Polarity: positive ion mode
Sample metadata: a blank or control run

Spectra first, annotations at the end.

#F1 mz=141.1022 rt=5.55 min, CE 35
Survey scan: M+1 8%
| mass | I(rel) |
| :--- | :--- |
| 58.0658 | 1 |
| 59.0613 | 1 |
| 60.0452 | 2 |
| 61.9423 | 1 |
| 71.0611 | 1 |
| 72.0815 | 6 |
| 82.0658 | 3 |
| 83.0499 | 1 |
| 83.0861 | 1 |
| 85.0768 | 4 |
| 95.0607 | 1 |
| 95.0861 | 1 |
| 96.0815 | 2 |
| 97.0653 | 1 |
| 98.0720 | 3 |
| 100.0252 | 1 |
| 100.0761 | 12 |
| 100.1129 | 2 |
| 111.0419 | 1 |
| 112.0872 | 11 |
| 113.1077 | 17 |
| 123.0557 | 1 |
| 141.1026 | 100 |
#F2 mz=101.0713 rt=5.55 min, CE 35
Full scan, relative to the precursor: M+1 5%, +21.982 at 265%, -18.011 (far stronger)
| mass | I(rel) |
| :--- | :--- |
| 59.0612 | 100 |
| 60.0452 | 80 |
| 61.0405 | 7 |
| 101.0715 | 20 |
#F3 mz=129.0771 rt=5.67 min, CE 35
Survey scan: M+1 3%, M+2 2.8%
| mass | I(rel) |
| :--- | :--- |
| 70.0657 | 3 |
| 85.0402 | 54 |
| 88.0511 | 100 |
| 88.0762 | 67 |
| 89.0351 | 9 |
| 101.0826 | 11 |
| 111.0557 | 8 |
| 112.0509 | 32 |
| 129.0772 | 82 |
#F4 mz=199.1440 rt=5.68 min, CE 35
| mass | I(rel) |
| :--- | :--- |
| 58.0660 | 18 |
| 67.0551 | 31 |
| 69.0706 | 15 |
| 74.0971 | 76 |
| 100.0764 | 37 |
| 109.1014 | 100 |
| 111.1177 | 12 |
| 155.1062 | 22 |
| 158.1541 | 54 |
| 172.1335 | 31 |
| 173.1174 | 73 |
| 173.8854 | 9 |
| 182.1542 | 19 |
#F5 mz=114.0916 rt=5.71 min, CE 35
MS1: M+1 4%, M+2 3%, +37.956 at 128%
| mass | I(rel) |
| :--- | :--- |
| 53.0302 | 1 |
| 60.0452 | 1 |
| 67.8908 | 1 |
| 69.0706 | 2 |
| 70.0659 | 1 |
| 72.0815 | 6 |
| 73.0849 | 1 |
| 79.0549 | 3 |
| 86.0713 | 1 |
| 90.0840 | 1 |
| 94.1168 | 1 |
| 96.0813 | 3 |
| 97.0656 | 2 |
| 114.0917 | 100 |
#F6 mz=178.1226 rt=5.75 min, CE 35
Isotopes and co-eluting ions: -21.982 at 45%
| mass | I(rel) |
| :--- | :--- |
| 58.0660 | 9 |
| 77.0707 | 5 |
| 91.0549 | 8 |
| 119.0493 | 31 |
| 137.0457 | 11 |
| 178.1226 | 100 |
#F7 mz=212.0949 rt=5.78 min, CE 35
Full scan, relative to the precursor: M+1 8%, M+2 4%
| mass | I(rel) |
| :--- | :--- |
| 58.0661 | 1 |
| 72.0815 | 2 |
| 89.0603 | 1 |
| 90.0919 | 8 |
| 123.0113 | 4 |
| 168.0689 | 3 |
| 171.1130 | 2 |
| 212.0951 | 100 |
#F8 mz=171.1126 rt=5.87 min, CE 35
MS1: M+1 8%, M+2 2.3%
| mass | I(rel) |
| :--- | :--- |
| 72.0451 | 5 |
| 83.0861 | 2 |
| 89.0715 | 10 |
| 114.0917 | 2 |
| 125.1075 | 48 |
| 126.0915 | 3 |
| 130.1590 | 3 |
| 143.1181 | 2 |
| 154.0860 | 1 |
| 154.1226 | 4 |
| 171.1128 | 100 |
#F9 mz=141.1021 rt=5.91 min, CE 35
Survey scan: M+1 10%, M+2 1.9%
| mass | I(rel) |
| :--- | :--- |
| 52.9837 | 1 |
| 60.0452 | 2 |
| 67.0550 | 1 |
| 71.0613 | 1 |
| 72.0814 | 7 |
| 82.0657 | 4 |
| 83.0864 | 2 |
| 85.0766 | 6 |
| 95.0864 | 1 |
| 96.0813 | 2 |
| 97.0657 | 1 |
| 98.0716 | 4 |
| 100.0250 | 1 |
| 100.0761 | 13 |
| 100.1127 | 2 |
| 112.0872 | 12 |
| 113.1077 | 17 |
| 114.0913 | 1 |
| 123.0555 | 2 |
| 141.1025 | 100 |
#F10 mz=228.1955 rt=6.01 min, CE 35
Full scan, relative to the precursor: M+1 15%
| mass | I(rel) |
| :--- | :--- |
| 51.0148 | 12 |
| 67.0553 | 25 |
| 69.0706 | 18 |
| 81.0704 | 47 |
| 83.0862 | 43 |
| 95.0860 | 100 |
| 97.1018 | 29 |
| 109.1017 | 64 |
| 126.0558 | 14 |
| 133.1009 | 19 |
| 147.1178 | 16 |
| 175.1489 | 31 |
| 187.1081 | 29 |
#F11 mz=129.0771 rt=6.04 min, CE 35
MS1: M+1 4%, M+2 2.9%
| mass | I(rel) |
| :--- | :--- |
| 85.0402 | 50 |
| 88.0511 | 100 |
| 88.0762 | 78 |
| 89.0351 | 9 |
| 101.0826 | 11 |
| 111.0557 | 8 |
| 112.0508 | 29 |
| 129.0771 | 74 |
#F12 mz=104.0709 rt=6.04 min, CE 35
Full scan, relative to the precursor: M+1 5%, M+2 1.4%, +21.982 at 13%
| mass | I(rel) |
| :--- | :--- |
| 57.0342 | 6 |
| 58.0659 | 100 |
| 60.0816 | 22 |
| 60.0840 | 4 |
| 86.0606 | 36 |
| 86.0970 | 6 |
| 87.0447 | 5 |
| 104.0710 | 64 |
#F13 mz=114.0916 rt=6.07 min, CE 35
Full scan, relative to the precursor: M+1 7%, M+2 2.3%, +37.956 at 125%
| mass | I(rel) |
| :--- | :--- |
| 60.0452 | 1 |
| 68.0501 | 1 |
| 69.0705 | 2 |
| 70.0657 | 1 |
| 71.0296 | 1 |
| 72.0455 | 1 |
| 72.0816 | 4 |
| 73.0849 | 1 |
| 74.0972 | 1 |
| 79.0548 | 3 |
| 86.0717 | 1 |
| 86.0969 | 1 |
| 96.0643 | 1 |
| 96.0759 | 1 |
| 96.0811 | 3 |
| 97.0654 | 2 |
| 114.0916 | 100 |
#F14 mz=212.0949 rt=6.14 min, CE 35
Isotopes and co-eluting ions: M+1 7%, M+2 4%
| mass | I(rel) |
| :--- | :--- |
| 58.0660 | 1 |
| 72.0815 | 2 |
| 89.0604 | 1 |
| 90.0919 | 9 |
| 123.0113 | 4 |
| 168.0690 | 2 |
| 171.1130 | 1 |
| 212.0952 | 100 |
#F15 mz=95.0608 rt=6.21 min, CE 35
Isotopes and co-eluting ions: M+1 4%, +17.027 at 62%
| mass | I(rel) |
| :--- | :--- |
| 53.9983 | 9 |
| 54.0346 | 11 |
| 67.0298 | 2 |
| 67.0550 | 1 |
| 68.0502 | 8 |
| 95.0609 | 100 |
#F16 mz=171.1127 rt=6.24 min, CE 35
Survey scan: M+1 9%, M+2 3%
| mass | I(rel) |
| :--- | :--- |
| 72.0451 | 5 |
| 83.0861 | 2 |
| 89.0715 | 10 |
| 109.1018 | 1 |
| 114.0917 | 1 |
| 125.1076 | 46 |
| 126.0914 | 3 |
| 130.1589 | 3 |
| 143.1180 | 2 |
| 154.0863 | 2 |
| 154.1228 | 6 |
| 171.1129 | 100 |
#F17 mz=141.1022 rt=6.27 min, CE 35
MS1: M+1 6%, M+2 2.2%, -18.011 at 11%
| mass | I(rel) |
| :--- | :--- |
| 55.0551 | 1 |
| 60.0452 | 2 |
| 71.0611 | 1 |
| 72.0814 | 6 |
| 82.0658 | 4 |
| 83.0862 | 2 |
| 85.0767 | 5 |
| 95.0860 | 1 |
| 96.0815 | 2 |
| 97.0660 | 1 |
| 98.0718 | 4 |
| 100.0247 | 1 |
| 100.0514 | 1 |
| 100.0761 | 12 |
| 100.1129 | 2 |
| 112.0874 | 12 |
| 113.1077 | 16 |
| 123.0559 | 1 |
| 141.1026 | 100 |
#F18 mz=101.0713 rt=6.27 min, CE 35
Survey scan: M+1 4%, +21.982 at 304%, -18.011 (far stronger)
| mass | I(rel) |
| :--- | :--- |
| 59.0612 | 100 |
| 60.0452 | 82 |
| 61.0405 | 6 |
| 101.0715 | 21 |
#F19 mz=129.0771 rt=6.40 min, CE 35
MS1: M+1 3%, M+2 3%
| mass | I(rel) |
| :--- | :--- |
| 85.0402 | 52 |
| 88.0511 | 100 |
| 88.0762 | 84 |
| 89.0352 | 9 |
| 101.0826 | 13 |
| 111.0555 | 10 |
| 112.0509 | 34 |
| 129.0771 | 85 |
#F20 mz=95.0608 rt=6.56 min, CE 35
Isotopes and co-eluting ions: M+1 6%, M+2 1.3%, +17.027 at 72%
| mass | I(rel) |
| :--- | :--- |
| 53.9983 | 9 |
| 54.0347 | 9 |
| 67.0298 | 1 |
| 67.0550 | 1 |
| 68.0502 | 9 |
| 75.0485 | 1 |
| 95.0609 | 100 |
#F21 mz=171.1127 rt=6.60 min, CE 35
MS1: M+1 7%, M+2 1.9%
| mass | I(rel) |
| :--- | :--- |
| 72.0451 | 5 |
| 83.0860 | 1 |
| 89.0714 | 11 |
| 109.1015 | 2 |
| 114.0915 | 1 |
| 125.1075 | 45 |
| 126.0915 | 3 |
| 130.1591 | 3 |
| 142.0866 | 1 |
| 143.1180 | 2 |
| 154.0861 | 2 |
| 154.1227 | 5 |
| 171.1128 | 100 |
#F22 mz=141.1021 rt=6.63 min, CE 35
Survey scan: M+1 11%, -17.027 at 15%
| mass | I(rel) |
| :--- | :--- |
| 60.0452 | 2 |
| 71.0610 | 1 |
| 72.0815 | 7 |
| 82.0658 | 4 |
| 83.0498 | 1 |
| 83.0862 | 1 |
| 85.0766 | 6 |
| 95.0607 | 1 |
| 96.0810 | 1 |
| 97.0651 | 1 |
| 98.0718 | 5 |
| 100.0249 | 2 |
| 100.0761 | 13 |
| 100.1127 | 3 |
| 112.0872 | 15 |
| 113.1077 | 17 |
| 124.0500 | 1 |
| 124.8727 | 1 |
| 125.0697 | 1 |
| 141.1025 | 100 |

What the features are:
F1 (141.1022): Ion formula C7H13N2O+; adduct and structure open.
Assigned peaks: m/z 141.1026 C7H13N2O+ (precursor) | m/z 113.1077 C6H13N2+ | m/z 100.0761 C5H10NO+ | m/z 97.0653 C6H9O+ | m/z 96.0815 C6H10N+ | m/z 95.0607 C5H7N2+ | m/z 85.0768 C4H9N2+ | m/z 83.0861 C6H11+ | m/z 83.0499 C5H7O+ | m/z 82.0658 C5H8N+ | m/z 72.0815 C4H10N+ | m/z 71.0611 C3H7N2+ | m/z 60.0452 C2H6NO+ | m/z 59.0613 C2H7N2+
F2 (101.0713): Ion formula C4H9N2O+; adduct and structure open.
Assigned peaks: m/z 101.0715 C4H9N2O+ (precursor) | m/z 60.0452 C2H6NO+ | m/z 59.0612 C2H7N2+
F3 (129.0771): Ion formula C4H9N4O+; adduct and structure open. Class: Carboxylic acids and derivatives.
Assigned peaks: m/z 129.0772 C4H9N4O+ (precursor) | m/z 112.0509 C4H6N3O+ | m/z 85.0402 C3H5N2O+
F4 (199.1440): Ion formula C10H19N2O2+; adduct and structure open.
Assigned peaks: m/z 172.1335 C9H18NO2+ | m/z 111.1177 C8H15+ | m/z 109.1014 C8H13+ | m/z 100.0764 C5H10NO+ | m/z 74.0971 C4H12N+ | m/z 69.0706 C5H9+ | m/z 67.0551 C5H7+ | m/z 58.0660 C3H8N+
F5 (114.0916): Ion formula C6H12NO+; adduct and structure open.
Assigned peaks: m/z 114.0917 C6H12NO+ (precursor) | m/z 97.0656 C6H9O+ | m/z 96.0813 C6H10N+ | m/z 79.0549 C6H7+ | m/z 72.0815 C4H10N+ | m/z 70.0659 C4H8N+ | m/z 69.0706 C5H9+ | m/z 60.0452 C2H6NO+
F6 (178.1226): Ion formula C11H16NO+; adduct and structure open.
Assigned peaks: m/z 178.1226 C11H16NO+ (precursor) | m/z 119.0493 C8H7O+ | m/z 91.0549 C7H7+ | m/z 58.0660 C3H8N+
F7 (212.0949): Ion formula C7H18NO4S+; adduct and structure open. Class: Organic sulfonic acids and derivatives.
Assigned peaks: m/z 212.0951 C7H18NO4S+ (precursor) | m/z 168.0689 C5H14NO3S+ | m/z 123.0113 C3H7O3S+ | m/z 90.0919 C4H12NO+ | m/z 89.0603 C4H9O2+ | m/z 72.0815 C4H10N+ | m/z 58.0661 C3H8N+
Structure candidates for C7H17NO4S [M+H]+, most likely first: C[N+](C)(CCO)CCCS(=O)(=O)[O-]: 0.30 | something else: 0.70
F8 (171.1126): Ion formula C8H15N2O2+; adduct and structure open.
Assigned peaks: m/z 171.1128 C8H15N2O2+ (precursor) | m/z 126.0915 C7H12NO+ | m/z 125.1075 C7H13N2+ | m/z 89.0715 C3H9N2O+ | m/z 72.0451 C3H6NO+
F9 (141.1021): Ion formula C7H13N2O+; adduct and structure open.
Assigned peaks: m/z 141.1025 C7H13N2O+ (precursor) | m/z 113.1077 C6H13N2+ | m/z 100.0761 C5H10NO+ | m/z 97.0657 C6H9O+ | m/z 96.0813 C6H10N+ | m/z 85.0766 C4H9N2+ | m/z 83.0864 C6H11+ | m/z 82.0657 C5H8N+ | m/z 72.0814 C4H10N+ | m/z 71.0613 C3H7N2+ | m/z 67.0550 C5H7+ | m/z 60.0452 C2H6NO+
F10 (228.1955): Ion formula C13H26NO2+; adduct and structure open.
Assigned peaks: m/z 175.1489 C13H19+ | m/z 147.1178 C11H15+ | m/z 133.1009 C10H13+ | m/z 109.1017 C8H13+ | m/z 97.1018 C7H13+ | m/z 95.0860 C7H11+ | m/z 83.0862 C6H11+ | m/z 81.0704 C6H9+ | m/z 69.0706 C5H9+ | m/z 67.0553 C5H7+
F11 (129.0771): Ion formula C4H9N4O+; adduct and structure open. Class: Carboxylic acids and derivatives.
Assigned peaks: m/z 129.0771 C4H9N4O+ (precursor) | m/z 112.0508 C4H6N3O+ | m/z 85.0402 C3H5N2O+
F12 (104.0709): C4H10NO2+; most likely C4H9NO2 as [M+H]+. No structure assigned.
Assigned peaks: m/z 104.0710 C4H10NO2+ (precursor) | m/z 87.0447 C4H7O2+ | m/z 86.0606 C4H8NO+ | m/z 60.0816 C3H10N+ | m/z 58.0659 C3H8N+ | m/z 57.0342 C3H5O+
F13 (114.0916): Ion formula C6H12NO+; adduct and structure open.
Assigned peaks: m/z 114.0916 C6H12NO+ (precursor) | m/z 97.0654 C6H9O+ | m/z 96.0811 C6H10N+ | m/z 86.0969 C5H12N+ | m/z 79.0548 C6H7+ | m/z 72.0816 C4H10N+ | m/z 72.0455 C3H6NO+ | m/z 70.0657 C4H8N+ | m/z 69.0705 C5H9+ | m/z 68.0501 C4H6N+ | m/z 60.0452 C2H6NO+
F14 (212.0949): Ion formula C7H18NO4S+; adduct and structure open. Class: Organic sulfonic acids and derivatives.
Assigned peaks: m/z 212.0952 C7H18NO4S+ (precursor) | m/z 168.0690 C5H14NO3S+ | m/z 123.0113 C3H7O3S+ | m/z 90.0919 C4H12NO+ | m/z 89.0604 C4H9O2+ | m/z 72.0815 C4H10N+ | m/z 58.0660 C3H8N+
Structure candidates for C7H17NO4S [M+H]+, most likely first: C[N+](C)(CCO)CCCS(=O)(=O)[O-]: 0.30 | something else: 0.70
F15 (95.0608): Ion formula C5H7N2+; adduct and structure open.
Assigned peaks: m/z 95.0609 C5H7N2+ (precursor) | m/z 68.0502 C4H6N+ | m/z 67.0298 C3H3N2+ | m/z 54.0346 C3H4N+
F16 (171.1127): Ion formula C8H15N2O2+; adduct and structure open.
Assigned peaks: m/z 171.1129 C8H15N2O2+ (precursor) | m/z 154.0863 C8H12NO2+ | m/z 126.0914 C7H12NO+ | m/z 125.1076 C7H13N2+ | m/z 89.0715 C3H9N2O+ | m/z 72.0451 C3H6NO+
Structure candidates for C8H14N2O2 [M+H]+, most likely first: 2-methyl-5-propan-2-yl-2,5-dihydropyrazine-3,6-diol, CC1N=C(O)C(C(C)C)N=C1O: 0.10 | 1,5-diazecane-2,6-dione, O=C1CCCCNC(=O)CCN1: 0.05 | something else: 0.85
F17 (141.1022): Ion formula C7H13N2O+; adduct and structure open.
Assigned peaks: m/z 141.1026 C7H13N2O+ (precursor) | m/z 113.1077 C6H13N2+ | m/z 100.0761 C5H10NO+ | m/z 97.0660 C6H9O+ | m/z 96.0815 C6H10N+ | m/z 85.0767 C4H9N2+ | m/z 83.0862 C6H11+ | m/z 82.0658 C5H8N+ | m/z 72.0814 C4H10N+ | m/z 71.0611 C3H7N2+ | m/z 60.0452 C2H6NO+ | m/z 55.0551 C4H7+
F18 (101.0713): Ion formula C4H9N2O+; adduct and structure open.
Assigned peaks: m/z 101.0715 C4H9N2O+ (precursor) | m/z 60.0452 C2H6NO+ | m/z 59.0612 C2H7N2+
F19 (129.0771): Ion formula C4H9N4O+; adduct and structure open. Class: Carboxylic acids and derivatives.
Assigned peaks: m/z 129.0771 C4H9N4O+ (precursor) | m/z 112.0509 C4H6N3O+ | m/z 85.0402 C3H5N2O+
F20 (95.0608): Ion formula C5H7N2+; adduct and structure open.
Assigned peaks: m/z 95.0609 C5H7N2+ (precursor) | m/z 68.0502 C4H6N+ | m/z 67.0298 C3H3N2+ | m/z 54.0347 C3H4N+
F21 (171.1127): Ion formula C8H15N2O2+; adduct and structure open.
Assigned peaks: m/z 171.1128 C8H15N2O2+ (precursor) | m/z 154.0861 C8H12NO2+ | m/z 143.1180 C7H15N2O+ | m/z 126.0915 C7H12NO+ | m/z 125.1075 C7H13N2+ | m/z 89.0714 C3H9N2O+ | m/z 72.0451 C3H6NO+
F22 (141.1021): Ion formula C7H13N2O+; adduct and structure open.
Assigned peaks: m/z 141.1025 C7H13N2O+ (precursor) | m/z 113.1077 C6H13N2+ | m/z 100.0761 C5H10NO+ | m/z 97.0651 C6H9O+ | m/z 96.0810 C6H10N+ | m/z 95.0607 C5H7N2+ | m/z 85.0766 C4H9N2+ | m/z 83.0862 C6H11+ | m/z 83.0498 C5H7O+ | m/z 82.0658 C5H8N+ | m/z 72.0815 C4H10N+ | m/z 71.0610 C3H7N2+ | m/z 60.0452 C2H6NO+
